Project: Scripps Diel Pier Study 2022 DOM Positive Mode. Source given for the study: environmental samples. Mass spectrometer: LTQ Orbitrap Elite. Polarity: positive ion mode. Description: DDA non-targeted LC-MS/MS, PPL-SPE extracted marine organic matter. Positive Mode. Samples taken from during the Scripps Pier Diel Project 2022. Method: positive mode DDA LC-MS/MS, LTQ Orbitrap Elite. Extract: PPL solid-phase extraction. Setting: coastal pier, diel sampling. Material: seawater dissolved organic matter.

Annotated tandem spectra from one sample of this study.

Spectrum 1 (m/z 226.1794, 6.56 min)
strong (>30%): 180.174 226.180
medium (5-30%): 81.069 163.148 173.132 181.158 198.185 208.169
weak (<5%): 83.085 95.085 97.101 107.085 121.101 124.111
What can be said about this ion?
Ion formula C13H24NO2+; adduct and structure open.
Peaks:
226.180: C13H24NO2+ precursor
208.169: C13H22NO+ loss of H2O
198.185: C12H24NO+ loss of CO
181.158: C12H21O+ loss of CH3NO
180.174: C12H22N+ loss of CH2O2
173.132: C13H17+ loss of 2 H2O + NH3
163.148: C12H19+ loss of CH5NO2
124.111: C8H14N+
121.101: C9H13+
107.085: C8H11+
97.101: C7H13+
95.085: C7H11+
83.085: C6H11+
81.069: C6H9+

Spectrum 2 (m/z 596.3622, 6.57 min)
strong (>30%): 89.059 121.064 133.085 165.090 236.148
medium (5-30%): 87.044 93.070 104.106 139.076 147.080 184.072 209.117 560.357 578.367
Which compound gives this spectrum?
Ion formula C28H54NO12+; adduct and structure open. Class: Phenol ethers.
Peaks:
236.148: C10H22NO5+
209.117: C12H17O3+
184.072: C9H12O4+•
165.090: C10H13O2+
147.080: C10H11O+
133.085: C6H13O3+
121.064: C8H9O+
93.070: C7H9+
89.059: C4H9O2+
87.044: C4H7O2+

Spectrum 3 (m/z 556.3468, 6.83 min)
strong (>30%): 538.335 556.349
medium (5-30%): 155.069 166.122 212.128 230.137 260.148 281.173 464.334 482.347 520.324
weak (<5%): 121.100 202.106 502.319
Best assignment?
Ion formula C29H50NO9+; adduct and structure open.
Peaks:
556.349: C29H50NO9+ precursor
538.335: C29H48NO8+ loss of H2O
520.324: C29H46NO7+ loss of 2 H2O
464.334: C27H46NO5+ loss of C2H4O4
281.173: C16H25O4+
260.148: C12H22NO5+
230.137: C11H20NO4+
212.128: C11H18NO3+
202.106: C9H16NO4+
166.122: C10H16NO+
155.069: C8H11O3+
121.100: C9H13+

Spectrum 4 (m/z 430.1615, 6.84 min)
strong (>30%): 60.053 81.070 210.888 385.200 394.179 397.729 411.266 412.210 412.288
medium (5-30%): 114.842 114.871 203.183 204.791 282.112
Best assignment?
Unknown.

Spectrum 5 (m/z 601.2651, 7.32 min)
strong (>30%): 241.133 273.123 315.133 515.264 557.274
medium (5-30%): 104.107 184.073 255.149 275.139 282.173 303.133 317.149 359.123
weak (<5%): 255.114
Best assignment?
C33H37N4O7+; most likely C33H36N4O7 as [M+H]+. No structure assigned. Class: Tetrapyrroles and derivatives.
Peaks:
557.274: C32H37N4O5+ loss of CO2
515.264: C30H35N4O4+ loss of C3H2O3
359.123: C18H19N2O6+
317.149: C17H21N2O4+
315.133: C17H19N2O4+
303.133: C16H19N2O4+
273.123: C15H17N2O3+
255.149: C16H19N2O+
241.133: C15H17N2O+
104.107: C5H14NO+

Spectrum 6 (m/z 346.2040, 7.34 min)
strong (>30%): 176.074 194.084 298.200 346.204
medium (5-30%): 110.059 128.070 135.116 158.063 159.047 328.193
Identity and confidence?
Best ion formula, uncertain: C17H32NO4S+.
Peaks:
346.204: C17H32NO4S+ precursor
328.193: C17H30NO3S+ loss of H2O
298.200: C16H28NO4+ loss of CH4S
194.084: C7H16NO3S+
176.074: C7H14NO2S+
159.047: C7H11O2S+
158.063: C7H12NOS+
135.116: C10H15+
128.070: C6H10NO2+
110.059: C6H8NO+

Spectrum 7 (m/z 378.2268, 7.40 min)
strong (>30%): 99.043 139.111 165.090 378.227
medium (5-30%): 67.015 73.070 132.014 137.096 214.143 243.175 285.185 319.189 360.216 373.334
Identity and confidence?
Ion formula C21H32NO5+; adduct and structure open.
Peaks:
378.227: C21H32NO5+ precursor
360.216: C21H30NO4+ loss of H2O
319.189: C19H27O4+ loss of C2H5NO
214.143: C11H20NO3+
165.090: C10H13O2+
139.111: C9H15O+
137.096: C9H13O+
99.043: C5H7O2+

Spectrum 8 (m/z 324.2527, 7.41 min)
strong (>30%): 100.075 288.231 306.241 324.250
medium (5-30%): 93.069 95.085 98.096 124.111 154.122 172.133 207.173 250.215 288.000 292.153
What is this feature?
Ion formula C19H34NO3+; adduct and structure open.
Peaks:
324.250: C19H34NO3+ precursor
306.241: C19H32NO2+ loss of H2O
288.231: C19H30NO+ loss of 2 H2O
250.215: C16H28NO+ loss of C3H6O2
207.173: C14H23O+
172.133: C9H18NO2+
154.122: C9H16NO+
124.111: C8H14N+
100.075: C5H10NO+
98.096: C6H12N+
95.085: C7H11+
93.069: C7H9+

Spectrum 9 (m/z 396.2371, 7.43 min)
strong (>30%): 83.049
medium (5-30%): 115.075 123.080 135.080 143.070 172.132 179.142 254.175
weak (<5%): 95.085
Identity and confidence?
Best ion formula, uncertain: C21H34NO6+.
Peaks:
254.175: C14H24NO3+
179.142: C12H19O+
172.132: C9H18NO2+
143.070: C7H11O3+
135.080: C9H11O+
123.080: C8H11O+
115.075: C6H11O2+
95.085: C7H11+
83.049: C5H7O+

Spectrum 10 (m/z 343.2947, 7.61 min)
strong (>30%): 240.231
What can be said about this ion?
Ion formula C19H39N2O3+; adduct and structure open. Class: Carboxylic acids and derivatives.
Peaks:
240.231: C15H30NO+

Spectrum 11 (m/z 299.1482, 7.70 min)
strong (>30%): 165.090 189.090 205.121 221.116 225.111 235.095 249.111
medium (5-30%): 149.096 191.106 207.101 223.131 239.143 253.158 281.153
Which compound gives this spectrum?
C15H23O6+; most likely C15H22O6 as [M+H]+. No structure assigned.
Peaks:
249.111: C14H17O4+ loss of CH6O2
235.095: C13H15O4+ loss of C2H8O2
225.111: C12H17O4+ loss of C3H6O2
223.131: C13H19O3+ loss of C2H4O3
221.116: C13H17O3+ loss of C2H6O3
207.101: C12H15O3+ loss of C3H8O3
205.121: C13H17O2+ loss of C2H6O4
191.106: C12H15O2+
189.090: C12H13O2+
165.090: C10H13O2+
149.096: C10H13O+

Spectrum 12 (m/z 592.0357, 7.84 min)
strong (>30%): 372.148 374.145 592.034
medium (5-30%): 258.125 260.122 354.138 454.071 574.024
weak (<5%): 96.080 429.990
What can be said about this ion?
Unknown.

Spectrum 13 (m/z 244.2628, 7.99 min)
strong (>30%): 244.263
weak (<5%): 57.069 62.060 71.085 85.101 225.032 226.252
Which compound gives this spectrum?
C15H34NO+; most likely C15H33NO as [M+H]+. No structure assigned.
Peaks:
244.263: C15H34NO+ precursor
226.252: C15H32N+ loss of H2O
85.101: C6H13+
71.085: C5H11+
62.060: C2H8NO+
57.069: C4H9+
Ranked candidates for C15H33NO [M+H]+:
0.15 2-(tridecan-2-ylamino)ethanol, CCCCCCCCCCCC(C)NCCO
0.85 not listed

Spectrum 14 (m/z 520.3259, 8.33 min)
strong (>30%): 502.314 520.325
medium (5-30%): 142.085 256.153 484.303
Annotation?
Best ion formula, uncertain: C29H46NO7+.
Peaks:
520.325: C29H46NO7+ precursor
502.314: C29H44NO6+ loss of H2O
484.303: C29H42NO5+ loss of 2 H2O
256.153: C13H22NO4+
142.085: C7H12NO2+

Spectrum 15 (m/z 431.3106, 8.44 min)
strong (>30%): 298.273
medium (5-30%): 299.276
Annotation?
C22H43N2O6+; most likely C22H42N2O6 as [M+H]+. No structure assigned. Class: Carboxylic acids and derivatives.
Peaks:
298.273: C18H36NO2+
Ranked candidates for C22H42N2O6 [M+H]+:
0.46 CCCCCCCCCCCCCC(=O)N(CCO)CCN(CC(=O)O)CC(=O)O
0.08 CCCCCCCCCCCCCCN(CCN(CC(=O)O)CC(=O)O)CC(=O)O
0.46 not listed

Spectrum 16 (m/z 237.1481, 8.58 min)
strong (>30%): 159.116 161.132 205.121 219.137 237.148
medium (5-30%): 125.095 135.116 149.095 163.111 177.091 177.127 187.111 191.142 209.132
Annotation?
Ion formula C14H21O3+; adduct and structure open.
Peaks:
237.148: C14H21O3+ precursor
219.137: C14H19O2+ loss of H2O
205.121: C13H17O2+ loss of CH4O
191.142: C13H19O+ loss of CH2O2
187.111: C13H15O+ loss of CH6O2
177.127: C12H17O+ loss of C2H4O2
177.091: C11H13O2+ loss of C3H8O
163.111: C11H15O+ loss of C3H6O2
161.132: C12H17+ loss of C2H4O3
159.116: C12H15+ loss of C2H6O3
149.095: C10H13O+ loss of C4H8O2
135.116: C10H15+
125.095: C8H13O+

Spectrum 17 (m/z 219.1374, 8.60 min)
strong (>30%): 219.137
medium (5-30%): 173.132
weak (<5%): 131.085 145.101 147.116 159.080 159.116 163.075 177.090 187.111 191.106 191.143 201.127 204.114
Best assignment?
Ion formula C14H19O2+; adduct and structure open.
Peaks:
219.137: C14H19O2+ precursor
201.127: C14H17O+ loss of H2O
191.143: C13H19O+ loss of CO
191.106: C12H15O2+ loss of C2H4
187.111: C13H15O+ loss of CH4O
177.090: C11H13O2+ loss of C3H6
173.132: C13H17+ loss of CH2O2
163.075: C10H11O2+ loss of C4H8
159.116: C12H15+ loss of C2H4O2
159.080: C11H11O+ loss of C3H8O
147.116: C11H15+ loss of C3H4O2
145.101: C11H13+ loss of C3H6O2
131.085: C10H11+ loss of C4H8O2

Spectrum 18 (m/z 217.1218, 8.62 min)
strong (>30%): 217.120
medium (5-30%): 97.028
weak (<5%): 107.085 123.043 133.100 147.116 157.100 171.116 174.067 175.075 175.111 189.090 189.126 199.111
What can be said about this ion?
Ion formula C14H17O2+; adduct and structure open.
Peaks:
217.120: C14H17O2+ precursor
199.111: C14H15O+ loss of H2O
189.126: C13H17O+ loss of CO
189.090: C12H13O2+ loss of C2H4
175.111: C12H15O+ loss of C2H2O
175.075: C11H11O2+ loss of C3H6
174.067: C11H10O2+•
171.116: C13H15+ loss of CH2O2
157.100: C12H13+ loss of C2H4O2
147.116: C11H15+ loss of C3H2O2
133.100: C10H13+ loss of C4H4O2
123.043: C7H7O2+ loss of C7H10
107.085: C8H11+
97.028: C5H5O2+

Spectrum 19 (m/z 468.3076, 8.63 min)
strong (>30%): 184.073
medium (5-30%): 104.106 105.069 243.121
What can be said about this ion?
Level 3: LPC 14:0 | C22H46NO7P | [M+H]+.
Peaks:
184.073: C5H15NO4P+
105.069: C8H9+
104.106: C5H14NO+

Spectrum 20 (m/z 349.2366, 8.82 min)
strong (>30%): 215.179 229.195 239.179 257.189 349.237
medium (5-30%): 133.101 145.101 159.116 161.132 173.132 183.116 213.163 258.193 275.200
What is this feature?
Ion formula C21H33O4+; adduct and structure open.
Peaks:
349.237: C21H33O4+ precursor
275.200: C18H27O2+ loss of C3H6O2
257.189: C18H25O+ loss of C3H8O3
239.179: C18H23+
229.195: C17H25+
215.179: C16H23+
213.163: C16H21+
183.116: C14H15+
173.132: C13H17+
161.132: C12H17+
159.116: C12H15+
145.101: C11H13+
133.101: C10H13+

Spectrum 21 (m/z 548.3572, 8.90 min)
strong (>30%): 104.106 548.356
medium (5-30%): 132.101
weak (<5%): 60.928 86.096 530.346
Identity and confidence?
Precursor ion composition C31H50NO7+; no structure assigned.
Peaks:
548.356: C31H50NO7+ precursor
530.346: C31H48NO6+ loss of H2O
132.101: C6H14NO2+
104.106: C5H14NO+
86.096: C5H12N+

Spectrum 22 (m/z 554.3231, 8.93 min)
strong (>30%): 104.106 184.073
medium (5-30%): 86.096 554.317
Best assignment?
Level 3: LPC 21:6 | C29H48NO7P | [M+H]+. The chain is known only by its carbons and double bonds.
Peaks:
554.317: C29H49NO7P+ precursor
184.073: C5H15NO4P+
104.106: C5H14NO+
86.096: C5H12N+

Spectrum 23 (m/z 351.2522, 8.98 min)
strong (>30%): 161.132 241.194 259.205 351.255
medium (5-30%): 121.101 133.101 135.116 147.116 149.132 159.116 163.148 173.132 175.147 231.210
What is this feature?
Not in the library, but it fragments like MG 18:2 offset by -4.0313 = -H4. That gives C21H34O4 ([M+H]+). The link is tentative.
Peaks:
351.255: C21H35O4+ precursor
259.205: C18H27O+ loss of C3H8O3
241.194: C18H25+
175.147: C13H19+
173.132: C13H17+
163.148: C12H19+
161.132: C12H17+
159.116: C12H15+
149.132: C11H17+
147.116: C11H15+
135.116: C10H15+
133.101: C10H13+
121.101: C9H13+

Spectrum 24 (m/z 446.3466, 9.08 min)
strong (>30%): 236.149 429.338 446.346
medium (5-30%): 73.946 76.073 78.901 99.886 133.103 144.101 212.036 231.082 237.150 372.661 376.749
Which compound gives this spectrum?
LDGTS 14:0, C24H47NO6, [M+H]+; lyso-DGTS or lyso-DGTA betaine lipid by its class-specific fragments. Branching and the place of the chain on the backbone are not determined.
Peaks:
446.346: C24H48NO6+ precursor
236.149: C10H22NO5+
144.101: C7H14NO2+

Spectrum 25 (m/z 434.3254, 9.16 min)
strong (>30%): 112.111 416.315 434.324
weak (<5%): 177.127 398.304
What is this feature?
Ion formula C26H44NO4+; adduct and structure open. Class: Steroids and steroid derivatives.
Peaks:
434.324: C26H44NO4+ precursor
416.315: C26H42NO3+ loss of H2O
398.304: C26H40NO2+ loss of 2 H2O
177.127: C12H17O+
112.111: C7H14N+

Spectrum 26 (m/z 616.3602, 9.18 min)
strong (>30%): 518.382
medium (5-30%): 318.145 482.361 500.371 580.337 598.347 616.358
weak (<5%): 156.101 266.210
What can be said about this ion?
Unassigned.

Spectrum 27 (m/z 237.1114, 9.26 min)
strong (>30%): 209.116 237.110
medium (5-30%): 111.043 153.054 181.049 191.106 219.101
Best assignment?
Ion formula C13H17O4+; adduct and structure open.
Peaks:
237.110: C13H17O4+ precursor
219.101: C13H15O3+ loss of H2O
209.116: C12H17O3+ loss of CO
191.106: C12H15O2+ loss of CH2O2
181.049: C9H9O4+ loss of C4H8
153.054: C8H9O3+ loss of C5H8O
111.043: C6H7O2+

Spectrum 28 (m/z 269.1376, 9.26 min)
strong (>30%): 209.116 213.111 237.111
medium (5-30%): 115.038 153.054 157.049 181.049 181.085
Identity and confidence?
Ion formula C14H21O5+; adduct and structure open.
Peaks:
237.111: C13H17O4+ loss of CH4O
213.111: C11H17O4+ loss of C3H4O
209.116: C12H17O3+ loss of C2H4O2
181.085: C10H13O3+ loss of C4H8O2
181.049: C9H9O4+ loss of C5H12O
157.049: C7H9O4+
153.054: C8H9O3+
115.038: C5H7O3+

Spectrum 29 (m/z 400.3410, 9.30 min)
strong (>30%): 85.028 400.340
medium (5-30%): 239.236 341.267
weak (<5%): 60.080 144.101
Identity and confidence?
Ion formula C23H46NO4+; adduct and structure open. Class: Fatty Acyls.
Peaks:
400.340: C23H46NO4+ precursor
341.267: C20H37O4+ loss of C3H9N
239.236: C16H31O+
144.101: C7H14NO2+
85.028: C4H5O2+
60.080: C3H10N+

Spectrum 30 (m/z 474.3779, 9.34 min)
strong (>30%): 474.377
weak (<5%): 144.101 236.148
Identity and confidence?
Ion formula C26H52NO6+; adduct and structure open. Class: Carboxylic acids and derivatives.
Peaks:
474.377: C26H52NO6+ precursor
236.148: C10H22NO5+
144.101: C7H14NO2+
